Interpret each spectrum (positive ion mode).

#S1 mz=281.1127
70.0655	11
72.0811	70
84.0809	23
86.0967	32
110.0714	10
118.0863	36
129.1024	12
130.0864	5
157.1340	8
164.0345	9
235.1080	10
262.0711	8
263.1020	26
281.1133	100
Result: Ion C13H17N2O5+, likely [M+H]+ of C13H16N2O5; structure open. Confidence 0.91. Observed at 1.8 min.
Peak assignments: 281.1133 = C13H17N2O5+ (precursor) | 263.1020 = C13H15N2O4+ (loss of H2O) | 235.1080 = C12H15N2O3+ (loss of CH2O2) | 164.0345 = C8H6NO3+ | 130.0864 = C6H12NO2+ | 129.1024 = C6H13N2O+ | 118.0863 = C5H12NO2+ | 86.0967 = C5H12N+ | 84.0809 = C5H10N+ | 72.0811 = C4H10N+ | 70.0655 = C4H8N+
Structure candidates for C13H16N2O5 [M+H]+, most likely first: CC(C)C(NC(=O)c1cccc(NC=O)c1O)C(=O)O (in silico) 0.20 | not listed 0.80

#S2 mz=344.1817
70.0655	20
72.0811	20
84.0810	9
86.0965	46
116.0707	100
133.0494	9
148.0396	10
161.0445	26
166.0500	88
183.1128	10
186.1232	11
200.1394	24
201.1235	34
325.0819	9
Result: Ion C15H26N3O6+, likely [M+H]+ of C15H25N3O6; structure open. Confidence 0.93. Observed at 1.8 min.
Peak assignments: 201.1235 = C9H17N2O3+ | 200.1394 = C9H18N3O2+ | 186.1232 = C8H16N3O2+ | 183.1128 = C9H15N2O2+ | 166.0500 = C8H8NO3+ | 161.0445 = C6H9O5+ | 148.0396 = C8H6NO2+ | 133.0494 = C5H9O4+ | 116.0707 = C5H10NO2+ | 86.0965 = C5H12N+ | 84.0810 = C5H10N+ | 72.0811 = C4H10N+ | 70.0655 = C4H8N+
Structure candidates for C15H25N3O6 [M+H]+, most likely first: Asp-Ile-Pro, CCC(C)C(NC(=O)C(N)CC(=O)O)C(=O)N1CCCC1C(=O)O 0.06 | Asp-Leu-Pro, CC(C)CC(NC(=O)C(N)CC(=O)O)C(=O)N1CCCC1C(=O)O 0.04 | not listed 0.90

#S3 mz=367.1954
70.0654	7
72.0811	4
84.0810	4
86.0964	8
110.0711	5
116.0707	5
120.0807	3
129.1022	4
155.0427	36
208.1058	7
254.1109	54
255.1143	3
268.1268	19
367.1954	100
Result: Ion C15H28N4NaO5+, likely [M+Na]+ of C15H28N4O5; structure open. Confidence 0.96. Observed at 1.9 min.
Peak assignments: 367.1954 = C15H28N4NaO5+ (precursor) | 268.1268 = C10H19N3NaO4+ (loss of C5H9NO) | 254.1109 = C9H17N3NaO4+ | 208.1058 = C8H15N3NaO2+ | 155.0427 = C4H8N2NaO3+ | 129.1022 = C6H13N2O+ | 120.0807 = C8H10N+ | 116.0707 = C5H10NO2+ | 110.0711 = C5H8N3+ | 86.0964 = C5H12N+ | 84.0810 = C5H10N+ | 72.0811 = C4H10N+ | 70.0654 = C4H8N+

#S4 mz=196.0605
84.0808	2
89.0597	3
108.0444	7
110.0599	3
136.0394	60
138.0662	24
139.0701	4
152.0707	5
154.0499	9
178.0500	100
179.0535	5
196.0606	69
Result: Neutral formula C9H9NO4 ([M+H]+); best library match N-Acetyl Mesalazine, SMILES N(C(C)=O)c1ccc(O)c(C(=O)O)c1. Observed at 1.8 min.
Peak assignments: 196.0606 = C9H10NO4+ (precursor) | 178.0500 = C9H8NO3+ (loss of H2O) | 154.0499 = C7H8NO3+ (loss of C2H2O) | 152.0707 = C8H10NO2+ (loss of CO2) | 136.0394 = C7H6NO2+ (loss of C2H4O2) | 110.0599 = C6H8NO+ (loss of C3H2O3) | 108.0444 = C6H6NO+ (loss of C3H4O3)

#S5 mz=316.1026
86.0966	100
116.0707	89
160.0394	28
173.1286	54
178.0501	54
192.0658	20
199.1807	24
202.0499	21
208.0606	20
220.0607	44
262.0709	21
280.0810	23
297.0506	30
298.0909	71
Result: Ion C13H18NO8+, likely [M+H]+ of C13H17NO8; structure open. Confidence 0.96. Observed at 1.8 min.
Peak assignments: 298.0909 = C13H16NO7+ (loss of H2O) | 280.0810 = C13H14NO6+ (loss of 2 H2O) | 262.0709 = C13H12NO5+ (loss of 3 H2O) | 220.0607 = C11H10NO4+ (loss of C2H8O4) | 208.0606 = C10H10NO4+ | 202.0499 = C11H8NO3+ | 192.0658 = C10H10NO3+ | 178.0501 = C9H8NO3+ | 160.0394 = C9H6NO2+ | 116.0707 = C5H10NO2+ | 86.0966 = C5H12N+

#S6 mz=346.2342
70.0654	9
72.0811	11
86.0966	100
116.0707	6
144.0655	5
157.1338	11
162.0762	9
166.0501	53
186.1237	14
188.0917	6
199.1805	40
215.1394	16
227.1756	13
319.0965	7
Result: Ion C16H32N3O5+, likely [M+H]+ of C16H31N3O5; structure open. Class: Polypeptides. Confidence 0.92. Observed at 1.8 min.
Peak assignments: 227.1756 = C12H23N2O2+ | 215.1394 = C10H19N2O3+ | 199.1805 = C11H23N2O+ | 188.0917 = C8H14NO4+ | 186.1237 = C8H16N3O2+ | 166.0501 = C8H8NO3+ | 162.0762 = C6H12NO4+ | 157.1338 = C8H17N2O+ | 144.0655 = C6H10NO3+ | 116.0707 = C5H10NO2+ | 86.0966 = C5H12N+ | 72.0811 = C4H10N+ | 70.0654 = C4H8N+

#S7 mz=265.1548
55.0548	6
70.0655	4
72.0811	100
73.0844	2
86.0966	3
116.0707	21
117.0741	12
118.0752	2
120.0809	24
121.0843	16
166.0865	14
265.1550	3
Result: Tentative: Valylphenylalanine (C14H20N2O3, [M+H]+), CC(C)C(N)C(=O)NC(Cc1ccccc1)C(=O)O, or a close isomer. Observed at 1.8 min.
Peak assignments: 265.1550 = C14H21N2O3+ (precursor) | 166.0865 = C9H12NO2+ (loss of C5H9NO) | 120.0809 = C8H10N+ | 116.0707 = C5H10NO2+ | 86.0966 = C5H12N+ | 72.0811 = C4H10N+ | 70.0655 = C4H8N+ | 55.0548 = C4H7+

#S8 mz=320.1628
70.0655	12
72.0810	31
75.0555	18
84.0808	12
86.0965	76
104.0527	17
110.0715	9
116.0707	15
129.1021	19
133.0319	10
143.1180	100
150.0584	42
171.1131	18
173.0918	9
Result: Ion C13H26N3O4S+, likely [M+H]+ of C13H25N3O4S; structure open. Confidence 0.98. Observed at 1.8 min.
Peak assignments: 173.0918 = C7H13N2O3+ | 171.1131 = C8H15N2O2+ | 150.0584 = C5H12NO2S+ | 143.1180 = C7H15N2O+ | 133.0319 = C5H9O2S+ | 129.1021 = C6H13N2O+ | 116.0707 = C5H10NO2+ | 110.0715 = C5H8N3+ | 104.0527 = C4H10NS+ | 86.0965 = C5H12N+ | 84.0808 = C5H10N+ | 75.0555 = C2H7N2O+ | 72.0810 = C4H10N+ | 70.0655 = C4H8N+
Structure candidates for C13H25N3O4S [M+H]+, most likely first: Gly-Ile-Met, CCC(C)C(NC(=O)CN)C(=O)NC(CCSC)C(=O)O 0.18 | not listed 0.82

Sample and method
Organism or sample type: Homo sapiens
Acquired on: Q Exactive
Preparation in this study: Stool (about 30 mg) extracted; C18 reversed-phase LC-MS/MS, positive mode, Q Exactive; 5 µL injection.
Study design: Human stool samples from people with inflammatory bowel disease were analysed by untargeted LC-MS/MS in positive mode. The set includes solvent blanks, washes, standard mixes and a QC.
Sample metadata: material: feces; clinical group: inflammatory bowel disease; method: C18 reversed-phase, positive mode, Q Exactive
Project: SEED - Hyperbaric
Accession: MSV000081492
